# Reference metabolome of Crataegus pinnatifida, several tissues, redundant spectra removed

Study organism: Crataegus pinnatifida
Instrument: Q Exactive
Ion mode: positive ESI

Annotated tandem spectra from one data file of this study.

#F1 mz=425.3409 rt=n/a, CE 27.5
67.0548 151 C5H7+
69.0705 154 C5H9+
81.0703 651 C6H9+
93.0702 241 C7H9+
95.0858 999 C7H11+
105.0701 183 C8H9+
107.0857 296 C8H11+
109.1015 309 C8H13+
119.0854 365 C9H11+
121.1011 262 C9H13+
131.0852 184 C10H11+
133.1009 188 C10H13+
135.1165 124 C10H15+
137.1322 283 C10H17+
145.1010 303 C11H13+
147.1168 160 C11H15+
149.1324 161 C11H17+
157.1011 263 C12H13+
159.1165 209 C12H15+
171.1166 198 C13H15+
215.1791 158 C16H23+
227.1789 338 C17H23+
229.1947 213 C17H25+
241.1947 241 C18H25+
273.1839 322
287.2000 177 C19H27O2+
379.3349 136 C28H43+ (loss of CH2O2)
425.3435 397 C29H45O2+ (precursor)
Annotation?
Level 3: related to the [M+H-H2O]+ ion of Betulinic Acid, C=C(C)C1CCC2(C(=O)O)CCC3(C)C(CCC4C5(C)CCC(O)C(C)(C)C5CCC43C)C12, with -CH2 (-14.0157 Da). That gives C29H45O2+. The formula is firmer than the structure.

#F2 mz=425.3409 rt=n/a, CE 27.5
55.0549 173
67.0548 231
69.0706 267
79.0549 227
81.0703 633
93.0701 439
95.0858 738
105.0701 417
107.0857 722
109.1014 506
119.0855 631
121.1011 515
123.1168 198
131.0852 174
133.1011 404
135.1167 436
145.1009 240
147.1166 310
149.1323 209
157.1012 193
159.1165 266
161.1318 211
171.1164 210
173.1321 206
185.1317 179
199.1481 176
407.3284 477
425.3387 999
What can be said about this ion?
No confident match or formula.

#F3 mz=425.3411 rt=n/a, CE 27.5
67.0549 73 C5H7+
69.0705 59 C5H9+
81.0704 129 C6H9+
91.0545 33 C7H7+
93.0702 96 C7H9+
95.0858 187 C7H11+
105.0701 80 C8H9+
107.0857 136 C8H11+
109.1014 127 C8H13+
119.0856 146 C9H11+
121.1012 107 C9H13+
123.1170 48 C9H15+
133.0646 65 C9H9O+
133.1010 69 C10H13+
135.1165 71 C10H15+
137.1325 42 C10H17+
145.1009 43 C11H13+
147.1165 63 C11H15+
149.1323 38 C11H17+
159.1168 34 C12H15+
161.1324 61 C12H17+
175.1114 137 C12H15O+
175.1480 37 C13H19+
189.1267 60 C13H17O+
189.1633 59 C14H21+
203.1428 105 C14H19O+
217.1584 198 C15H21O+
425.3399 999 C29H45O2+ (precursor)
What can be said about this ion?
C29H45O2+; most likely C29H44O2 as [M+H]+. No structure assigned. Class: Prenol lipids. (p = 0.90)

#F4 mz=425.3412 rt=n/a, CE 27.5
67.0549 183 C5H7+
69.0705 231 C5H9+
79.0548 203 C6H7+
81.0704 682 C6H9+
89.0602 436
91.0548 193 C7H7+
93.0703 475 C7H9+
95.0859 887 C7H11+
105.0701 405 C8H9+
107.0858 810 C8H11+
109.1014 420 C8H13+
119.0857 773 C9H11+
121.1012 550 C9H13+
131.0854 234 C10H11+
133.1009 424 C10H13+
135.1168 280 C10H15+
145.1012 447 C11H13+
147.1167 290 C11H15+
149.1325 197 C11H17+
157.1013 248 C12H13+
159.1167 268 C12H15+
161.1328 241 C12H17+
173.1324 224 C13H17+
187.1479 187 C14H19+
189.1632 362 C14H21+
239.1490 270
407.3303 229 C29H43O+ (loss of H2O)
425.3405 999 C29H45O2+ (precursor)
What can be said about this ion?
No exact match. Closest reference: enoxolone, CC1(C(=O)O)CCC2(C)CCC3(C)C(=CC(=O)C4C5(C)CCC(O)C(C)(C)C5CCC43C)C2C1 ([M+H-H2O]+ 453.3363), shifted by -27.9949 (-CO). Ion formula C29H45O2+. The scaffold is a hypothesis.

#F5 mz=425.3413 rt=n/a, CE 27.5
55.0550 124 C4H7+
67.0549 119 C5H7+
69.0705 129 C5H9+
79.0547 93 C6H7+
81.0704 227 C6H9+
83.0861 78 C6H11+
93.0703 224 C7H9+
95.0859 270 C7H11+
105.0701 168 C8H9+
107.0857 271 C8H11+
109.1014 182 C8H13+
119.0857 240 C9H11+
121.1012 170 C9H13+
123.1170 84 C9H15+
133.1010 152 C10H13+
135.1168 127 C10H15+
145.1008 143 C11H13+
147.0803 248 C10H11O+
147.1168 132 C11H15+
159.1159 87
161.1323 92 C12H17+
173.1320 102 C13H17+
185.1320 78 C14H17+
187.1474 78 C14H19+
203.1429 577 C14H19O+
205.1585 285 C14H21O+
407.3296 129
425.3405 999 C29H45O2+ (precursor)
What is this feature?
The ion is C29H45O2+. (p = 0.90)

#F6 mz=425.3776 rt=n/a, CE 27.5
55.0550 124 C4H7+
57.0705 76 C4H9+
67.0549 287 C5H7+
69.0706 559 C5H9+
79.0547 91 C6H7+
81.0704 999 C6H9+
83.0861 112 C6H11+
89.0600 235
91.0546 87 C7H7+
93.0703 503 C7H9+
95.0858 817 C7H11+
105.0700 423 C8H9+
107.0856 576 C8H11+
109.1015 490 C8H13+
119.0854 312 C9H11+
121.1012 500 C9H13+
123.1172 264 C9H15+
133.1010 129 C10H13+
135.1168 436 C10H15+
147.1169 86 C11H15+
149.1320 134 C11H17+
151.1482 64 C11H19+
159.1167 119 C12H15+
161.1319 212 C12H17+
163.1479 66 C12H19+
177.1642 64 C13H21+
201.1644 78 C15H21+
425.3766 338 C30H49O+ (precursor)
Best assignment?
The ion is C30H49O+. (p = 1.00)

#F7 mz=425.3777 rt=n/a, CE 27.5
55.0550 59 C4H7+
67.0549 448 C5H7+
69.0705 83 C5H9+
79.0547 49 C6H7+
81.0704 210 C6H9+
89.0599 51
91.0545 35
93.0702 92 C7H9+
95.0859 132 C7H11+
105.0701 102 C8H9+
107.0858 158 C8H11+
109.1014 999 C8H13+
119.0855 116 C9H11+
121.1010 81 C9H13+
123.1165 43 C9H15+
133.1010 78 C10H13+
135.1168 84 C10H15+
145.1010 43 C11H13+
147.1164 73 C11H15+
159.1167 33
161.1327 42 C12H17+
175.1485 28
191.1788 35
203.1427 58 C14H19O+
203.1797 39
217.1947 28
365.1926 56
425.3806 28 C30H49O+ (precursor)
Best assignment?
The ion is C30H49O+. Class: Prenol lipids. (p = 0.98)

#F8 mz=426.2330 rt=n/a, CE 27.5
55.0550 361 C4H7+
57.0343 390 C3H5O+
59.0499 137 C3H7O+
67.0548 68 C5H7+
69.0342 999 C4H5O+
69.0705 160 C5H9+
71.0861 98 C5H11+
73.0290 148 C3H5O2+
81.0340 132 C5H5O+
81.0703 114 C6H9+
85.0289 875 C4H5O2+
87.0445 574 C4H7O2+
93.0703 68 C7H9+
97.0287 712 C5H5O2+
97.1015 744 C7H13+
105.0702 104 C8H9+
109.1016 102 C8H13+
115.0391 636 C5H7O3+
119.0856 87 C9H11+
121.1014 96 C9H13+
123.1168 78 C9H15+
127.0391 138 C6H7O3+
133.0494 540 C5H9O4+
145.0495 174 C6H9O4+
147.1167 182 C11H15+
193.1223 82 C12H17O2+
229.1432 471 C12H21O4+
259.0804 69
What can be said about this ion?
C18H36NO10+; most likely C18H32O10 as [M+NH4]+. No structure assigned. Class: Fatty Acyls. (p = 0.96).
Chance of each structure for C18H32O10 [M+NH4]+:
- CCCC=CCCOC1OC(COC2OCC(O)C(O)C2O)C(O)C(O)C1O (in silico) 0.10
- C=CC(CCCC)OC1OC(COC2OCC(O)C(O)C2O)C(O)C(O)C1O (in silico) 0.03
- none of these 0.87
